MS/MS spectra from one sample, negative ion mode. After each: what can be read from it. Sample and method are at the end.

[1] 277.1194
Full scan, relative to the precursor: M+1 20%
107.049 3 C7H7O-
113.071 48 C5H9N2O-
119.049 14 C8H7O-
128.035 5 C5H6NO3-
163.039 5 C9H7O3-
171.077 9 C7H11N2O3-
180.066 4 C9H10NO3- (C5H7NO lost)
233.132 7
277.119 100 C14H17N2O4- (precursor)
Assignment: Ion formula C14H17N2O4-; adduct and structure open. Likely class: Carboxylic acids and derivatives. Retention time: 1.6 min. Energy setting: 40.

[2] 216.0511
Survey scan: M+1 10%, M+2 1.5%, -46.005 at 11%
84.044 9 C4H6NO-
86.024 100 C3H4NO2-
87.008 8 C3H3O3-
100.075 6 C5H10NO-
110.060 6 C6H8NO-
128.071 14 C6H10NO2- (C2O4 lost)
154.050 9 C7H8NO3- (CH2O3 lost)
172.060 91 C7H10NO4- (CO2 lost)
198.039 6 C8H8NO5- (H2O lost)
216.050 38 C8H10NO6- (precursor)
Assignment: Ion formula C8H10NO6-; adduct and structure open. Likely class: Carboxylic acids and derivatives. Retention time: 1.7 min. Energy setting: 40.

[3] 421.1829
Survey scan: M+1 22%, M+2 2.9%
102.055 29 C4H8NO2-
128.034 100 C5H6NO3-
130.086 86 C6H12NO2-
146.045 17 C5H8NO4-
171.149 17 C9H19N2O-
215.139 34 C10H19N2O3-
241.118 21 C11H17N2O4-
259.129 72 C11H19N2O5-
331.151 85 C14H23N2O7- (C3H6O3 lost)
421.182 99 C17H29N2O10- (precursor)
Assignment: Ion C17H29N2O10-, likely [M-H]- of C17H30N2O10; structure open. Likely class: Carboxylic acids and derivatives. Retention time: 1.6 min. Energy setting: 40.
Ranked candidates for C17H30N2O10 [M-H]-: N-Fructosyl isoleucylglutamate, CCC(C)C(NCC1(O)OCC(O)C(O)C1O)C(=O)NC(CCC(=O)O)C(=O)O 0.09 | CC(C)CC(NCC(=O)C(O)C(O)C(O)CO)C(=O)NC(CCC(=O)O)C(=O)O (in silico) 0.06 | CCC(C)C(NCC(=O)C(O)C(O)C(O)CO)C(=O)NC(CCC(=O)O)C(=O)O (in silico) 0.04 | CCC(C)C(NC1(CO)OCC(O)C(O)C1O)C(=O)NC(CCC(=O)O)C(=O)O 0.04 | something else 0.77
